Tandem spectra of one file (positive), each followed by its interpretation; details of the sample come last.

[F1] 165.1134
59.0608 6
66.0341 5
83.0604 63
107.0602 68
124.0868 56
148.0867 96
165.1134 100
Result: Composition C8H13N4+; not identified further. Estimated probability 1.00. RT 11.8 min.
Annotated peaks: 59.0608: C2H7N2+ | 66.0341: C4H4N+ (loss of C4H9N3) | 83.0604: C4H7N2+ (loss of C4H6N2) | 107.0602: C6H7N2+ (loss of C2H6N2) | 124.0868: C6H10N3+ (loss of C2H3N) | 148.0867: C8H10N3+ (loss of NH3) | 165.1134: C8H13N4+ (precursor)

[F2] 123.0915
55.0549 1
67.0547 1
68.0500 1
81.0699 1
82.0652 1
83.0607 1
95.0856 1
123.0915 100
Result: Composition C7H11N2+; not identified further. Estimated probability 0.99. RT 11.7 min.
Annotated peaks: 55.0549: C4H7+ (loss of C3H4N2) | 67.0547: C5H7+ (loss of C2H4N2) | 68.0500: C4H6N+ (loss of C3H5N) | 81.0699: C6H9+ (loss of CH2N2) | 82.0652: C5H8N+ (loss of C2H3N) | 83.0607: C4H7N2+ (loss of C3H4) | 123.0915: C7H11N2+ (precursor)

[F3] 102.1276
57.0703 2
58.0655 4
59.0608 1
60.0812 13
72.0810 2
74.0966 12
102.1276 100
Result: Composition C6H16N+; not identified further. Class: Organonitrogen compounds. Estimated probability 1.00. RT 11.8 min.
Annotated peaks: 57.0703: C4H9+ (loss of C2H7N) | 58.0655: C3H8N+ (loss of C3H8) | 60.0812: C3H10N+ (loss of C3H6) | 72.0810: C4H10N+ (loss of C2H6) | 74.0966: C4H12N+ (loss of C2H4) | 102.1276: C6H16N+ (precursor)

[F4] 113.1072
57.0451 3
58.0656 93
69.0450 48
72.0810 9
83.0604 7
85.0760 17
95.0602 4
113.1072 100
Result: Likely formula C6H12N2 ([M+H]+, ion C6H13N2+). Class: Organonitrogen compounds. Estimated probability 0.81. RT 11.7 min.
Annotated peaks: 58.0656: C3H8N+ (loss of C3H5N) | 69.0450: C3H5N2+ (loss of C3H8) | 72.0810: C4H10N+ (loss of C2H3N) | 83.0604: C4H7N2+ (loss of C2H6) | 85.0760: C4H9N2+ (loss of C2H4) | 113.1072: C6H13N2+ (precursor)
Chance of each structure for C6H13N2 [M]+: cyanomethyl-ethyl-dimethylazanium, CC[N+](C)(C)CC#N 0.15 | something else 0.85

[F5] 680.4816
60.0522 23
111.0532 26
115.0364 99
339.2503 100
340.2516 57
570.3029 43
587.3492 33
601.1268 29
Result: Unknown. RT 10.7 min.

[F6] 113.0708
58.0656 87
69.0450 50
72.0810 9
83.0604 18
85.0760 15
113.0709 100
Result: Composition C5H9N2O+; not identified further. Estimated probability 1.00. RT 11.8 min.
Annotated peaks: 58.0656: C3H8N+ (loss of C2HNO) | 69.0450: C3H5N2+ (loss of C2H4O) | 83.0604: C4H7N2+ (loss of CH2O) | 85.0760: C4H9N2+ (loss of CO) | 113.0709: C5H9N2O+ (precursor)

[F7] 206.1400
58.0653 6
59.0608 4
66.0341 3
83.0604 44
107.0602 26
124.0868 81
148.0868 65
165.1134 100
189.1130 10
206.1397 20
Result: Composition C10H16N5+; not identified further. Estimated probability 1.00. RT 11.8 min.
Annotated peaks: 58.0653: C3H8N+ | 59.0608: C2H7N2+ | 83.0604: C4H7N2+ | 107.0602: C6H7N2+ (loss of C4H9N3) | 124.0868: C6H10N3+ (loss of C4H6N2) | 148.0868: C8H10N3+ (loss of C2H6N2) | 165.1134: C8H13N4+ (loss of C2H3N) | 189.1130: C10H13N4+ (loss of NH3) | 206.1397: C10H16N5+ (precursor)

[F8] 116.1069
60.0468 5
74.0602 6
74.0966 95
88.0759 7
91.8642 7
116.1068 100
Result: Composition C6H14NO+; not identified further. Class: Carboxylic acids and derivatives. Estimated probability 1.00. RT 10.2 min.
Annotated peaks: 74.0602: C3H8NO+ (loss of C3H6) | 74.0966: C4H12N+ (loss of C2H2O) | 88.0759: C4H10NO+ (loss of C2H4) | 116.1068: C6H14NO+ (precursor)

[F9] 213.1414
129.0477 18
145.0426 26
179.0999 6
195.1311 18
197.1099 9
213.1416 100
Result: Unknown. RT 11.7 min.

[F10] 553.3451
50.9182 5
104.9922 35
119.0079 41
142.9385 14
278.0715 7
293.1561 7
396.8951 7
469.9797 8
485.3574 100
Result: Not annotated. RT 10.2 min.

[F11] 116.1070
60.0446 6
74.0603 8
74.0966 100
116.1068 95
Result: Composition C6H14NO+; not identified further. Class: Carboxylic acids and derivatives. Estimated probability 1.00. RT 10.6 min.
Annotated peaks: 60.0446: C2H6NO+ (loss of C4H8) | 74.0603: C3H8NO+ (loss of C3H6) | 74.0966: C4H12N+ (loss of C2H2O) | 116.1068: C6H14NO+ (precursor)

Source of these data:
Source given for the study: environmental samples
MS platform: Q Exactive
Preparation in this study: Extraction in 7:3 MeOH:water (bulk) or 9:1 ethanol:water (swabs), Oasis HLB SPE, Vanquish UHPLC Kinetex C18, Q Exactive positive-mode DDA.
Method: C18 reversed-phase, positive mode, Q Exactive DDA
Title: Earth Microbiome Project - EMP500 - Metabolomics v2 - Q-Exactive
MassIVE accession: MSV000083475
